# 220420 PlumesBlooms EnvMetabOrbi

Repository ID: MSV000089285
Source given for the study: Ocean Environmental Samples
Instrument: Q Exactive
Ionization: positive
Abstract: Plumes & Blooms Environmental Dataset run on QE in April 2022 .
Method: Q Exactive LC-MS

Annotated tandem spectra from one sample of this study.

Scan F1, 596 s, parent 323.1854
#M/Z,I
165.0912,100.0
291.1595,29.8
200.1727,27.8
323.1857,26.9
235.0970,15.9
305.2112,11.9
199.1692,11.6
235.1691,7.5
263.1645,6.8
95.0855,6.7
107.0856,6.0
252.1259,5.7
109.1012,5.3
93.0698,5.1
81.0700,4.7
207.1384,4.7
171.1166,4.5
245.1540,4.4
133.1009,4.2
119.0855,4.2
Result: Ion formula C18H27O5+; adduct and structure open. Estimated probability 0.99.
Annotated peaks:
- m/z 323.1857 precursor
- m/z 291.1595 C17H23O4+ (CH4O lost)
- m/z 263.1645 C16H23O3+ (C2H4O2 lost)
- m/z 245.1540 C16H21O2+ (C2H6O3 lost)
- m/z 235.1691 C15H23O2+ (C3H4O3 lost)
- m/z 235.0970 C13H15O4+ (C5H12O lost)
- m/z 207.1384 C13H19O2+ (C5H8O3 lost)
- m/z 199.1692 C12H23O2+ (C6H4O3 lost)
- m/z 171.1166 C13H15+ (C5H12O5 lost)
- m/z 165.0912 C10H13O2+ (C8H14O3 lost)
- m/z 133.1009 C10H13+ (C8H14O5 lost)
- m/z 119.0855 C9H11+
- m/z 109.1012 C8H13+
- m/z 107.0856 C8H11+
- m/z 95.0855 C7H11+
- m/z 93.0698 C7H9+
- m/z 81.0700 C6H9+

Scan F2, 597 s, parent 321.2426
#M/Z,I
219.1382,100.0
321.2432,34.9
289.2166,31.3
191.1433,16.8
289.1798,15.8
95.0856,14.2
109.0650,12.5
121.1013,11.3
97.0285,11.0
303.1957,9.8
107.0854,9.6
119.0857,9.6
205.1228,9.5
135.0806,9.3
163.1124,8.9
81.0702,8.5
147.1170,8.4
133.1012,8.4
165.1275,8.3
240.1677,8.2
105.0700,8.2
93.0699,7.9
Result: Ion formula C20H33O3+; adduct and structure open. Estimated probability 1.00.
Annotated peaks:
- m/z 321.2432 precursor
- m/z 289.2166 C19H29O2+ (CH4O lost)
- m/z 219.1382 C14H19O2+ (C6H14O lost)
- m/z 205.1228 C13H17O2+ (C7H16O lost)
- m/z 191.1433 C13H19O+ (C7H14O2 lost)
- m/z 165.1275 C11H17O+ (C9H16O2 lost)
- m/z 163.1124 C11H15O+ (C9H18O2 lost)
- m/z 147.1170 C11H15+ (C9H18O3 lost)
- m/z 135.0806 C9H11O+ (C11H22O2 lost)
- m/z 133.1012 C10H13+ (C10H20O3 lost)
- m/z 121.1013 C9H13+
- m/z 119.0857 C9H11+
- m/z 109.0650 C7H9O+
- m/z 107.0854 C8H11+
- m/z 105.0700 C8H9+
- m/z 97.0285 C5H5O2+
- m/z 95.0856 C7H11+
- m/z 93.0699 C7H9+
- m/z 81.0702 C6H9+

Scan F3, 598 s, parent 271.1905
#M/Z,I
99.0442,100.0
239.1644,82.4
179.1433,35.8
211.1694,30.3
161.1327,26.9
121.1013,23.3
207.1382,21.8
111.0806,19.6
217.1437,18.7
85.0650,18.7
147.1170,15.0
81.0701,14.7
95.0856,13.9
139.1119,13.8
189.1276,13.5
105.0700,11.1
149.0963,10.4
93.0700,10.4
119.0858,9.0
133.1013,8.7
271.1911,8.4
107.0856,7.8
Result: C15H27O4+; most likely C15H26O4 as [M+H]+. No structure assigned. Estimated probability 0.88.
Annotated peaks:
- m/z 271.1911 precursor
- m/z 239.1644 C14H23O3+ (CH4O lost)
- m/z 217.1437 C11H21O4+ (C4H6 lost)
- m/z 211.1694 C13H23O2+ (C2H4O2 lost)
- m/z 207.1382 C13H19O2+ (C2H8O2 lost)
- m/z 189.1276 C13H17O+ (C2H10O3 lost)
- m/z 179.1433 C12H19O+ (C3H8O3 lost)
- m/z 161.1327 C12H17+ (C3H10O4 lost)
- m/z 149.0963 C10H13O+ (C5H14O3 lost)
- m/z 147.1170 C11H15+ (C4H12O4 lost)
- m/z 139.1119 C9H15O+ (C6H12O3 lost)
- m/z 133.1013 C10H13+ (C5H14O4 lost)
- m/z 121.1013 C9H13+ (C6H14O4 lost)
- m/z 119.0858 C9H11+ (C6H16O4 lost)
- m/z 111.0806 C7H11O+ (C8H16O3 lost)
- m/z 107.0856 C8H11+ (C7H16O4 lost)
- m/z 105.0700 C8H9+ (C7H18O4 lost)
- m/z 99.0442 C5H7O2+ (C10H20O2 lost)
- m/z 95.0856 C7H11+ (C8H16O4 lost)
- m/z 93.0700 C7H9+ (C8H18O4 lost)
- m/z 85.0650 C5H9O+ (C10H18O3 lost)
- m/z 81.0701 C6H9+ (C9H18O4 lost)
